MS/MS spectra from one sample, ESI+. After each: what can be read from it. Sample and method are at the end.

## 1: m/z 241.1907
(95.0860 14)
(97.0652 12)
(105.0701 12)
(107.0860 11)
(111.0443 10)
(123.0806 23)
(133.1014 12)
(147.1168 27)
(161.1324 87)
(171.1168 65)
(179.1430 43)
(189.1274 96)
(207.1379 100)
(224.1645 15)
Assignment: C13H25N2O2+ fits the precursor and fragments; [M+CH3CN+H]+ of C11H21NO2. Structure not assigned. RT = 1.9 min Energy setting: 35.
Annotated peaks: 95.0860 C7H11+; 97.0652 C6H9O+; 105.0701 C8H9+; 107.0860 C8H11+; 111.0443 C6H7O2+; 123.0806 C8H11O+; 133.1014 C10H13+; 147.1168 C11H15+; 161.1324 C12H17+; 179.1430 C12H19O+; 224.1645 C13H22NO2+

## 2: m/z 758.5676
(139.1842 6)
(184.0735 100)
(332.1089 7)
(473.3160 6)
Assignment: Likely formula C42H80NO8P ([M+H]+, ion C42H81NO8P+). Class: Glycerophospholipids. Estimated probability 0.95. RT = 3.8 min Energy setting: 35.
Annotated peaks: 184.0735 C5H15NO4P+

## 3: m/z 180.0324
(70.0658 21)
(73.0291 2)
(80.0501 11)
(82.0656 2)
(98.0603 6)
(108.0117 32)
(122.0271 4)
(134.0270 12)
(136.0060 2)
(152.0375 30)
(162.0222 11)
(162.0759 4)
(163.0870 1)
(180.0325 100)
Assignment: Composition C5H10NO4S+; not identified further. Estimated probability 0.99. RT = 4.0 min Energy setting: 35.
Annotated peaks: 70.0658 C4H8N+; 73.0291 C3H5O2+; 80.0501 C5H6N+; 82.0656 C5H8N+; 98.0603 C5H8NO+; 108.0117 C2H6NO2S+; 122.0271 C3H8NO2S+; 134.0270 C4H8NO2S+; 136.0060 C3H6NO3S+; 152.0375 C4H10NO3S+; 162.0222 C5H8NO3S+; 180.0325 C5H10NO4S+ (precursor)

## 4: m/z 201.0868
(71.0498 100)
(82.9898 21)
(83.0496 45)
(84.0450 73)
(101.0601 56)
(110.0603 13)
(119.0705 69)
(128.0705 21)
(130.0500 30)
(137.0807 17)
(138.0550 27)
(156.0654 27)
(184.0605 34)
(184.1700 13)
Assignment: Composition C8H13N2O4+; not identified further. Estimated probability 0.97. RT = 4.9 min Energy setting: 35.
Annotated peaks: 71.0498 C4H7O+; 83.0496 C5H7O+; 84.0450 C4H6NO+; 101.0601 C5H9O2+; 110.0603 C6H8NO+; 119.0705 C5H11O3+; 128.0705 C6H10NO2+; 130.0500 C5H8NO3+; 138.0550 C7H8NO2+; 156.0654 C7H10NO3+; 184.0605 C8H10NO4+
Structure candidates for C8H12N2O4 [M+H]+, most likely first: 0.06 2-amino-5-oxo-5-(prop-2-enoylamino)pentanoic acid, C=CC(=O)NC(=O)CCC(N)C(=O)O; 0.04 5-amino-5-oxo-2-(prop-2-enoylamino)pentanoic acid, C=CC(=O)NC(CCC(N)=O)C(=O)O; 0.90 something else

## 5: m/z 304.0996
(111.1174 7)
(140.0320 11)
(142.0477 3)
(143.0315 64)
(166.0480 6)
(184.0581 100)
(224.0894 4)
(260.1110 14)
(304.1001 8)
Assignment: Likely formula C10H19NO8 ([M+Na]+, ion C10H19NNaO8+). Estimated probability 0.98. RT = 6.7 min Energy setting: 35.
Annotated peaks: 111.1174 C8H15+; 140.0320 C4H7NNaO3+; 143.0315 C4H8NaO4+; 166.0480 C6H9NNaO3+; 184.0581 C6H11NNaO4+; 224.0894 C9H15NNaO4+; 260.1110 C9H19NNaO6+; 304.1001 C10H19NNaO8+ (precursor)
Structure candidates for C10H19NO8 [M+Na]+, most likely first: 0.21 CC(O)C(NC(C=O)C(O)C(O)C(O)CO)C(=O)O (in silico); 0.79 something else

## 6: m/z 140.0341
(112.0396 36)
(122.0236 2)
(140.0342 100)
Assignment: Likely formula C6H5NO3 ([M+H]+, ion C6H6NO3+). Estimated probability 0.85. RT = 6.8 min Energy setting: 35.
Annotated peaks: 112.0396 C5H6NO2+; 122.0236 C6H4NO2+; 140.0342 C6H6NO3+ (precursor)
Structure candidates for C6H5NO3 [M+H]+, most likely first: 0.34 3-hydroxypicolinic acid, O=C(O)c1ncccc1O; 0.06 6-hydroxynicotinate, O=C(O)c1ccc(=O)[nH]c1; 0.05 2-oxo-1H-pyridine-3-carboxylic acid, O=C(O)c1ccc[nH]c1=O; 0.55 something else

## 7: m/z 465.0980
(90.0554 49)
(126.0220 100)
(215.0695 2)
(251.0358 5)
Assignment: No confident match or formula. RT = 7.3 min Energy setting: 35.

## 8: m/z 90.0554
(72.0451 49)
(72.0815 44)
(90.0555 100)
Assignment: Likely formula C3H7NO2 ([M+H]+, ion C3H8NO2+). Estimated probability 0.98. RT = 7.8 min Energy setting: 35.
Annotated peaks: 72.0451 C3H6NO+; 90.0555 C3H8NO2+ (precursor)
Structure candidates for C3H7NO2 [M+H]+, most likely first: 0.41 Alanine, CC(N)C(=O)O; 0.08 beta-Alanine, NCCC(=O)O; 0.06 Lactamide, CC(O)C(N)=O; 0.04 Sarcosine, CNCC(=O)O; 0.41 something else

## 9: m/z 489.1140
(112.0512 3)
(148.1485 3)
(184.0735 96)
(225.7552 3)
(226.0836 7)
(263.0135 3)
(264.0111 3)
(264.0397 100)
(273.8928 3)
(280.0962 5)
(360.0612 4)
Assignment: [M]+ of Citicoline (C14H27N4O11P2); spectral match. C[N+](C)(C)CCOP(=O)(O)OP(=O)(O)OCC1OC(n2ccc(N)nc2=O)C(O)C1O. Compound class: Pyrimidine nucleotides. RT = 8.5 min Energy setting: 35.
Annotated peaks: 112.0512 C4H6N3O+; 184.0735 C5H15NO4P+ phosphocholine head group

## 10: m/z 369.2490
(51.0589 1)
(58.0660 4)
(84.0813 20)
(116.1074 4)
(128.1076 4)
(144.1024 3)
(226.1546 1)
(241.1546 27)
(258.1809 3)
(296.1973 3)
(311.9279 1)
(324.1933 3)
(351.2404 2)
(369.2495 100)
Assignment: Tentative composition C18H33N4O4+. Estimated probability 0.81. RT = 11.8 min Energy setting: 35.
Annotated peaks: 58.0660 C3H8N+; 84.0813 C5H10N+; 116.1074 C6H14NO+; 128.1076 C7H14NO+; 144.1024 C7H14NO2+; 226.1546 C11H20N3O2+; 241.1546 C12H21N2O3+; 258.1809 C12H24N3O3+; 296.1973 C15H26N3O3+; 324.1933 C16H26N3O4+; 351.2404 C18H31N4O3+; 369.2495 C18H33N4O4+ (precursor)

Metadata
Source: Mus musculus
Instrument: Thermo Q Exactive Orbitrap
Study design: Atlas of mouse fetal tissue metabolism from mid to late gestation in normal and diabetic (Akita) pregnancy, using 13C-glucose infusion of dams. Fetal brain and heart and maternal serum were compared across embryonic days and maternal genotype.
Sample metadata: health: diabetic pregnancy (hyperglycemic); genotype: Akita diabetic dam; treatment: 13C-glucose infusion of dam for 3 hours; material: fetal heart; time: embryonic day 12
Study: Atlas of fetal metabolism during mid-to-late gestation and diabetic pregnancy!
